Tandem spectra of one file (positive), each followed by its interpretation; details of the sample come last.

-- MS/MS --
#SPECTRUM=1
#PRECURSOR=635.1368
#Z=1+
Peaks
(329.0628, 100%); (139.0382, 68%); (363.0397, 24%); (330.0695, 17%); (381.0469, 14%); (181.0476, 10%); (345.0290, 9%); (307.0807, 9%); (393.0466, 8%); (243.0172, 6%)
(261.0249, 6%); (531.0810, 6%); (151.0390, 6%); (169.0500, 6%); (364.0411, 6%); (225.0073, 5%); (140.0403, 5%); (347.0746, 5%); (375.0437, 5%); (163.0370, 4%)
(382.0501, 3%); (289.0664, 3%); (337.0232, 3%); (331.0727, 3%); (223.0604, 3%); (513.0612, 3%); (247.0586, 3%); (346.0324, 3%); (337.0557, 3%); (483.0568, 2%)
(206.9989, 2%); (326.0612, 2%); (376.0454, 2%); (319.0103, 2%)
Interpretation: The ion is C30H28NaO14+. Class: Flavonoids. Eluted at 0.7 min.
Peak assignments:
- m/z 139.0382 C7H7O3+
- m/z 151.0390 C8H7O3+
- m/z 163.0370 C7H8NaO3+
- m/z 169.0500 C8H9O4+
- m/z 181.0476 C7H10NaO4+
- m/z 307.0807 C15H15O7+
- m/z 330.0695 C15H15NaO7+•

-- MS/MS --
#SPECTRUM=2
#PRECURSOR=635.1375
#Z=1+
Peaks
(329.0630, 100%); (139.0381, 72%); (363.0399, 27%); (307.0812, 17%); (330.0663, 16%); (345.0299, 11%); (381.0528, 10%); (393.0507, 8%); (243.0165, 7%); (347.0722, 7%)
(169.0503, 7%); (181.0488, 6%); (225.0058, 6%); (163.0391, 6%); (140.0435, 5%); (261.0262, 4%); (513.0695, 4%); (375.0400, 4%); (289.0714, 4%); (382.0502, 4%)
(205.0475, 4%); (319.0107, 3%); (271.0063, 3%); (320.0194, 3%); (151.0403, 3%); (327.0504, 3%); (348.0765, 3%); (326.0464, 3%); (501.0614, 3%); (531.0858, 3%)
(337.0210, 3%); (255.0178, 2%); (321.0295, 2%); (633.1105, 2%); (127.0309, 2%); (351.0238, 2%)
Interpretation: The ion is C30H28NaO14+. Class: Flavonoids. Eluted at 0.7 min.
Peak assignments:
- m/z 139.0381 C7H7O3+
- m/z 163.0391 C9H7O3+
- m/z 181.0488 C9H9O4+
- m/z 307.0812 C15H15O7+
- m/z 347.0722 C15H16NaO8+

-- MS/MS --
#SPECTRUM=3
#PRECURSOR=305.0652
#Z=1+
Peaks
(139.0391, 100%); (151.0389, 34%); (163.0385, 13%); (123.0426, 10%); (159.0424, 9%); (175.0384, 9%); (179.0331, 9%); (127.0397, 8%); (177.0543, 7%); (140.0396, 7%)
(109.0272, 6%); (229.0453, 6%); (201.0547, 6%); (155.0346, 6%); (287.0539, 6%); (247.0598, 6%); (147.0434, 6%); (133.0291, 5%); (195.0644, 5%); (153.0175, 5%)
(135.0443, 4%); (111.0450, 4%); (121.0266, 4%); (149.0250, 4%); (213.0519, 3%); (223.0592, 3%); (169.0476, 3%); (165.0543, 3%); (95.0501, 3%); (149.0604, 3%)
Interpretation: Level 3: related to the [M+H]+ ion of Epigallocatechin, Oc1cc(O)c2c(c1)OC(c1cc(O)c(O)c(O)c1)C(O)C2, with -H2 (-2.0157 Da). Ion C15H13O7+, neutral C15H12O7. Treat the relationship as a lead only. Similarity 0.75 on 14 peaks. Eluted at 0.8 min.
Peak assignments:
- m/z 109.0272 C6H5O2+
- m/z 139.0391 C7H7O3+
- m/z 147.0434 C9H7O2+
- m/z 151.0389 C8H7O3+
- m/z 163.0385 C9H7O3+
- m/z 175.0384 C10H7O3+
- m/z 177.0543 C10H9O3+
- m/z 179.0331 C9H7O4+
- m/z 223.0592 C11H11O5+ (loss of C4H2O2)
- m/z 287.0539 C15H11O6+ (loss of H2O)

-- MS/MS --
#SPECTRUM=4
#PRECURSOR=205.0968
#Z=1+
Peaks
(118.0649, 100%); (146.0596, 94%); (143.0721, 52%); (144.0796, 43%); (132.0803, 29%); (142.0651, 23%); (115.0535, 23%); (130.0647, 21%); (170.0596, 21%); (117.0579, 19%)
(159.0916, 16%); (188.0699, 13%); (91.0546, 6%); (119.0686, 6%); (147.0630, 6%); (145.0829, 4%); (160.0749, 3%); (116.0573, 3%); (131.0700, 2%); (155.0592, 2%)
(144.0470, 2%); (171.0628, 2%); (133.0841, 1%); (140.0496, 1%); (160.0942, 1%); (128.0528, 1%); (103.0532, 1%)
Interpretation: [M+H]+ of Tryptophan (C11H12N2O2); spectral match. NC(Cc1c[nH]c2ccccc12)C(=O)O. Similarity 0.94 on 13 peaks. Eluted at 0.9 min.
Peak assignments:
- m/z 91.0546 C7H7+
- m/z 115.0535 C9H7+ (loss of C2H6N2O2)
- m/z 117.0579 C8H7N+•
- m/z 118.0649 C8H8N+ (*c1c[nH]c2ccccc12)
- m/z 130.0647 C9H8N+ indolylmethyl (quinolinium)
- m/z 132.0803 C9H10N+ (*Cc1c[nH]c2ccccc12)
- m/z 142.0651 C10H8N+ (loss of CH5NO2)
- m/z 143.0721 C10H9N+•
- m/z 144.0796 C10H10N+ (loss of CH3NO2)
- m/z 146.0596 C9H8NO+ (loss of C2H5NO)
- m/z 159.0916 C10H11N2+ tryptophan immonium
- m/z 170.0596 C11H8NO+ (loss of H2O + NH3)
- m/z 188.0699 C11H10NO2+ (loss of NH3)

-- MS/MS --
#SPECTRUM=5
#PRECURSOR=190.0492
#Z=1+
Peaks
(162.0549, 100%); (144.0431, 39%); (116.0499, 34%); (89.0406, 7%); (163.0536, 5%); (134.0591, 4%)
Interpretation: Kynurenic acid, C10H7NO3, [M+H]+, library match (level 2). SMILES [nH]1c(C(=O)O)cc(=O)c2ccccc12 Could also be 1-oxo-1,2-dihydroisoquinoline-3-carboxylic acid (O=C(O)c1cc2ccccc2c(=O)[nH]1). (Organoheterocyclic compounds / Quinolines and derivatives). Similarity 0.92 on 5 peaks. Eluted at 1.3 min.
Peak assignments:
- m/z 116.0499 C8H6N+ (loss of C2H2O3)
- m/z 134.0591 C8H8NO+ (loss of C2O2)
- m/z 144.0431 C9H6NO+ (loss of CH2O2)
- m/z 162.0549 C9H8NO2+ (loss of CO)

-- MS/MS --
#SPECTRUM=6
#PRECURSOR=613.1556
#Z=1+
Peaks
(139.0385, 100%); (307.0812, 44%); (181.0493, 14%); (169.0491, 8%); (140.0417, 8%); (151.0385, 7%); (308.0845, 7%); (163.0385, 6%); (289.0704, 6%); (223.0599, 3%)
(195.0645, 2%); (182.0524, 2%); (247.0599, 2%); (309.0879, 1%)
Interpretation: The ion is C30H29O14+. Class: Flavonoids. Eluted at 1.4 min.
Possible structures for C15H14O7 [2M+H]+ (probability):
- Epigallocatechin, Oc1cc(O)c2c(c1)OC(c1cc(O)c(O)c(O)c1)C(O)C2 0.30
- other 0.70
Peak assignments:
- m/z 139.0385 C7H7O3+
- m/z 151.0385 C8H7O3+
- m/z 163.0385 C9H7O3+
- m/z 169.0491 C8H9O4+
- m/z 181.0493 C9H9O4+
- m/z 289.0704 C15H13O6+
- m/z 307.0812 C15H15O7+

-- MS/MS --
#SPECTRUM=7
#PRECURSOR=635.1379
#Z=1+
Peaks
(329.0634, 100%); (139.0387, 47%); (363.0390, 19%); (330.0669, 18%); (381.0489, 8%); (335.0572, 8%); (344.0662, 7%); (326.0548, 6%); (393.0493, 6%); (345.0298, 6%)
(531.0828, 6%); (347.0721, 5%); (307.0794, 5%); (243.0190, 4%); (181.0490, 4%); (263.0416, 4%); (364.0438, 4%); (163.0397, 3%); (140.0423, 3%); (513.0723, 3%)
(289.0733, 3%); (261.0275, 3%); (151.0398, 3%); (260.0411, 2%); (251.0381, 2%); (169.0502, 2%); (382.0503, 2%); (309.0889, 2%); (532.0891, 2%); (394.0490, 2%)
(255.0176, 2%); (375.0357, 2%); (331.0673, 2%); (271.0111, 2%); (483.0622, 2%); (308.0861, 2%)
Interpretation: The ion is C30H28NaO14+. Class: Flavonoids. Eluted at 1.4 min.
Peak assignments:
- m/z 139.0387 C7H7O3+
- m/z 181.0490 C9H9O4+
- m/z 335.0572 C10H16NaO11+
- m/z 347.0721 C15H16NaO8+

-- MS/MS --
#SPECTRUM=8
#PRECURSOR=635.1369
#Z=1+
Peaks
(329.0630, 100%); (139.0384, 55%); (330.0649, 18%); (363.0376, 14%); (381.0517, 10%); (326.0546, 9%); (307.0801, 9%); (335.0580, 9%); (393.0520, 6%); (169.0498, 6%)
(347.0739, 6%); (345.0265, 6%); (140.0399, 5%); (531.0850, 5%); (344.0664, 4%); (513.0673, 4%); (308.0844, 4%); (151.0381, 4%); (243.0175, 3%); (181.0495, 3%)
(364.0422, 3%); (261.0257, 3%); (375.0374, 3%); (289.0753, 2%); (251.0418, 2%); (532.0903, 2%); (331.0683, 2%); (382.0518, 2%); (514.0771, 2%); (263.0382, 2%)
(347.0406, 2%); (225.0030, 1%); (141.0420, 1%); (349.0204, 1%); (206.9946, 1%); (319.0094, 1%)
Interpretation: The ion is C30H28NaO14+. Class: Flavonoids. Eluted at 1.4 min.
Peak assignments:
- m/z 139.0384 C7H7O3+
- m/z 169.0498 C8H9O4+
- m/z 307.0801 C15H15O7+
- m/z 345.0265 C7H14NaO14+
- m/z 531.0850 C26H20NaO11+

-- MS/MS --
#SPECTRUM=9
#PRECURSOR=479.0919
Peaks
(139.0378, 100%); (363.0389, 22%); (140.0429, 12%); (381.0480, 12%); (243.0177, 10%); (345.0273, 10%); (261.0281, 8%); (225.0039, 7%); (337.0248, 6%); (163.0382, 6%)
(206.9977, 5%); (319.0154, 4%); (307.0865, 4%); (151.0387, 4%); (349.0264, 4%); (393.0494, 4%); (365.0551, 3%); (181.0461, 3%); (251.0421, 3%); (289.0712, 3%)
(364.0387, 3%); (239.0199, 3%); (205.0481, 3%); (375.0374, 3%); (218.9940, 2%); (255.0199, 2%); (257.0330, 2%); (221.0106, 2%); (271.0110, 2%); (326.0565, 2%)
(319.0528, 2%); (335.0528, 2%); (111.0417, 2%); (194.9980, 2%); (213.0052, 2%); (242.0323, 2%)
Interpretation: Unknown. Eluted at 1.4 min.

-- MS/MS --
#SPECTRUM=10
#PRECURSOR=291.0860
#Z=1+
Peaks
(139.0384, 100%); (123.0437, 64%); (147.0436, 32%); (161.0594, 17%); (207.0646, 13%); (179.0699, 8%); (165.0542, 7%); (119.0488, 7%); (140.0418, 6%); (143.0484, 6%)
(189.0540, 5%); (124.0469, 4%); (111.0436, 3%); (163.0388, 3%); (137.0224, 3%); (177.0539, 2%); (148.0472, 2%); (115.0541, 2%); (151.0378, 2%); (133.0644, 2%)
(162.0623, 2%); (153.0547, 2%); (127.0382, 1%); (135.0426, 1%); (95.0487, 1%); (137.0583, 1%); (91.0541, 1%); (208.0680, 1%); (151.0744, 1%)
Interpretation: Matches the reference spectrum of epicatechin. Formula C15H14O6, ion [M+H]+, structure c1(O)ccc(C2Oc3cc(O)cc(O)c3CC2O)cc1O. Could also be 3`,4,4`,5,7-Pentahydroxyflavan (Oc1cc(O)c2c(c1)OC(c1ccc(O)c(O)c1)CC2O). Belongs to Flavonoids. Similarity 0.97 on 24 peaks. Eluted at 1.6 min.
Peak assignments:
- m/z 111.0436 C6H7O2+
- m/z 115.0541 C9H7+
- m/z 119.0488 C8H7O+
- m/z 123.0437 C7H7O2+
- m/z 127.0382 C6H7O3+
- m/z 133.0644 C9H9O+
- m/z 135.0426 C8H7O2+
- m/z 137.0224 C7H5O3+
- m/z 139.0384 C7H7O3+
- m/z 143.0484 C10H7O+
- m/z 147.0436 C9H7O2+
- m/z 151.0378 C8H7O3+
- m/z 153.0547 C8H9O3+
- m/z 161.0594 C10H9O2+
- m/z 163.0388 C9H7O3+
- m/z 165.0542 C9H9O3+
- m/z 177.0539 C10H9O3+
- m/z 179.0699 C10H11O3+
- m/z 189.0540 C11H9O3+
- m/z 207.0646 C11H11O4+ (loss of C4H4O2)

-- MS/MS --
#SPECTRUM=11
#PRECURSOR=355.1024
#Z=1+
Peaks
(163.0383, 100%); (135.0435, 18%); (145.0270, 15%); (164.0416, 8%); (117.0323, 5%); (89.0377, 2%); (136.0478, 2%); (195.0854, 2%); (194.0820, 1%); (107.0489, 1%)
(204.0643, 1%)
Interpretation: Neutral formula C16H18O9 ([M+H]+); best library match Chlorogenic Acid, SMILES C(=CC(=O)OC1CC(O)(C(=O)O)CC(O)C1O)c1ccc(O)c(O)c1. Could also be Cryptochlorogenic acid (O=C(C=Cc1ccc(O)c(O)c1)OC1C(O)CC(O)(C(=O)O)CC1O). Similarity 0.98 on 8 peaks. Eluted at 2.1 min.
Peak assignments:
- m/z 89.0377 C7H5+
- m/z 117.0323 C8H5O+
- m/z 135.0435 C8H7O2+
- m/z 145.0270 C9H5O2+
- m/z 163.0383 C9H7O3+

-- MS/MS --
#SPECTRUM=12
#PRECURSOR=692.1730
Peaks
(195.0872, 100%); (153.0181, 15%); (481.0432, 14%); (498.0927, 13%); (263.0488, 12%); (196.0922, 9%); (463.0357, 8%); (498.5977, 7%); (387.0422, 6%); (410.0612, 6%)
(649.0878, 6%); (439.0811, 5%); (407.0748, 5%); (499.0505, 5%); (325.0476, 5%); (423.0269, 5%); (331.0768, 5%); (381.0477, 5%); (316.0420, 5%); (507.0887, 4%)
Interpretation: No annotation. Eluted at 2.2 min.

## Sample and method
Sample origin: Camellia sinensis
Acquired on: maXis
Study design: Untargeted LC-MS/MS metabolomics of commercial tea products (green, black, white, oolong, pu'er, matcha), comparing tea brewed in hot water for different times with ethanol-extracted dry tea leaves. Designed as a food metabolomics class project.
Extract: ethanol-water (19:1)
Strain: Green tea
Method: C18 RP-UHPLC, maXis Impact HD, ESI positive
Material: dry tea leaves
Treatment: no brewing (dry leaves)
Brand: Lipton
Dataset: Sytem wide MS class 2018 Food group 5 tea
